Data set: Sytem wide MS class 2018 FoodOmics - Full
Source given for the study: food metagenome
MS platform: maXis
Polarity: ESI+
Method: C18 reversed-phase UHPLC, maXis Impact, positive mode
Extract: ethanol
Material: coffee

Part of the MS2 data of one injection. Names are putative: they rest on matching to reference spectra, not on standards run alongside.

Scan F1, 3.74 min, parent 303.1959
105.0709:49 [C8H9+] 119.0862:81 [C9H11+] 131.0858:87 [C10H11+] 143.0865:28 [C11H11+] 145.1014:40 [C11H13+] 155.0857:41 [C12H11+] 157.1022:30 [C12H13+] 159.1176:22 [C12H15+] 169.1019:43 [C13H13+] 183.1170:43 [C14H15+] 197.1329:25 [C15H17+] 211.1483:100 [C16H19+ (C3H8O3 lost)] 239.1798:44 [C18H23+ (CH2O2 + H2O lost)] 285.1840:45
Result: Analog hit: a known compound | CC1C(=O)CC2C3CCC(C(=O)O)C12CC3(C)CO | [M+H-H2O]+ | delta +54.0470 | +C4H6. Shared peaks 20, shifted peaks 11. Ion formula C19H27O3+. The scaffold is a hypothesis.

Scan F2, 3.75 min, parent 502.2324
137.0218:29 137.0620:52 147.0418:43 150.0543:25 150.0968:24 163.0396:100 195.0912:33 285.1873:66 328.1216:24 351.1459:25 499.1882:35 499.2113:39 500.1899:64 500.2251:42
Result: Unknown.

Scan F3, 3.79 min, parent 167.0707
65.0409:35 93.0345:100 [C6H5O+ (C3H6O2 lost)] 94.0364:9 110.0362:8 111.0448:69 [C6H7O2+ (C3H4O lost)] 139.0394:7 [C7H7O3+ (C2H4 lost)]
Result: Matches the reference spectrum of 3-Ethoxy-4-hydroxybenzaldehyde. Formula C9H10O3, ion [M+H]+, structure CCOc1cc(C=O)ccc1O.

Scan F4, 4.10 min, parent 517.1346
135.0443:10 [C8H7O2+] 145.0293:10 [C9H5O2+] 163.0395:100 164.0428:11
Result: [M+H]+ of C25H24O12: Isochlorogenic acid A, O=C(C=Cc1ccc(O)c(O)c1)OC1CC(O)(C(=O)O)CC(OC(=O)C=Cc2ccc(O)c(O)c2)C1O, or an isomer much like it. (p = 0.94).
Possible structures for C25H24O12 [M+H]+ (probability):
  Isochlorogenic acid A, O=C(C=Cc1ccc(O)c(O)c1)OC1CC(O)(C(=O)O)CC(OC(=O)C=Cc2ccc(O)c(O)c2)C1O 42%
  3,4-di-O-caffeoylquinic acid, O=C(C=Cc1ccc(O)c(O)c1)OC1CC(O)(C(=O)O)CC(O)C1OC(=O)C=Cc1ccc(O)c(O)c1 17%
  Cynarin, O=C(C=Cc1ccc(O)c(O)c1)OC1CC(OC(=O)C=Cc2ccc(O)c(O)c2)(C(=O)O)CC(O)C1O 13%
  1,4-Dicaffeoylquinic acid, O=C(C=Cc1ccc(O)c(O)c1)OC1C(O)CC(OC(=O)C=Cc2ccc(O)c(O)c2)(C(=O)O)CC1O 6%
  none of these 22%

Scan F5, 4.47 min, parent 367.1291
117.0344:8 [C8H5O+] 135.0444:21 [C8H7O2+ from *C=Cc1ccc(O)c(O)c1] 145.0287:18 [C9H5O2+] 146.0615:7 [C9H8NO+] 163.0395:100 164.0433:7 188.0707:18 [C11H10NO2+ from *C(Cc1c[nH]c2ccccc12)C(=O)O]
Result: Putatively N-Caffeoyltryptophan (C20H18N2O5, [M+H]+): O=C(C=Cc1ccc(O)c(O)c1)NC(Cc1c[nH]c2ccccc12)C(=O)O

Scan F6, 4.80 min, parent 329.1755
119.0861:14 [C9H11+] 123.0462:17 129.0701:13 [C10H9+] 137.0600:38 [C8H9O2+] 145.1028:13 147.0447:16 [C9H7O2+] 161.0607:17 [C10H9O2+] 213.0913:22 [C14H13O2+] 237.1271:20 [C17H17O+ (C3H8O3 lost)] 265.1223:13 [C18H17O2+ (C2H8O2 lost)] 267.1378:19 [C18H19O2+ (C2H6O2 lost)] 275.1427:16 [C20H19O+ (3 H2O lost)] 293.1534:29 [C20H21O2+ (2 H2O lost)] 329.1746:100 [C20H25O4+ precursor]
Result: Ion formula C20H25O4+; adduct and structure open. (p = 0.99)

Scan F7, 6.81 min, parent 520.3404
104.1078:20 [C5H14NO+] 125.0015:9 184.0737:100 [C5H15NO4P+] 185.0757:6 502.3319:5 [C26H49NO6P+ (H2O lost)] 520.3411:17 [C26H51NO7P+ precursor]
Result: [M+H]+ of LPC 18:2, C26H50NO7P (rule-based lipid annotation).

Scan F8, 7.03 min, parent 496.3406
86.0964:5 [C5H12N+] 104.1071:27 [C5H14NO+] 125.0040:6 184.0737:100 [C5H15NO4P+] 185.0780:8 478.3312:5 [C24H49NO6P+ (H2O lost)] 496.3411:17 [C24H51NO7P+ precursor]
Result: LPC 16:0, C24H50NO7P, [M+H]+; lysophosphatidylcholine by its class-specific fragments.

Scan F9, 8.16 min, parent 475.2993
251.0476:89 [C12H12O4P+] 252.0516:16 307.1102:100 [C16H20O4P+] 308.1100:25 363.1722:85 [C20H28O4P+] 364.1780:22 365.1772:5 419.2338:14
Result: Likely formula C28H43O4P ([M+H]+, ion C28H44O4P+). (p = 0.90).
Possible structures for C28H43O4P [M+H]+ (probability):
  bis(2,4-ditert-butylphenyl) hydrogen phosphate, CC(C)(C)c1ccc(OP(=O)(O)Oc2ccc(C(C)(C)C)cc2C(C)(C)C)c(C(C)(C)C)c1 30%
  bis(2,6-ditert-butylphenyl) hydrogen phosphate, CC(C)(C)c1cccc(C(C)(C)C)c1OP(=O)(O)Oc1c(C(C)(C)C)cccc1C(C)(C)C 7%
  CC(C)(C)CC(C)(C)c1ccc(OP(=O)(O)Oc2ccc(C(C)(C)CC(C)(C)C)cc2)cc1 4%
  bis(3,5-ditert-butylphenyl) hydrogen phosphate, CC(C)(C)c1cc(OP(=O)(O)Oc2cc(C(C)(C)C)cc(C(C)(C)C)c2)cc(C(C)(C)C)c1 3%
  none of these 56%
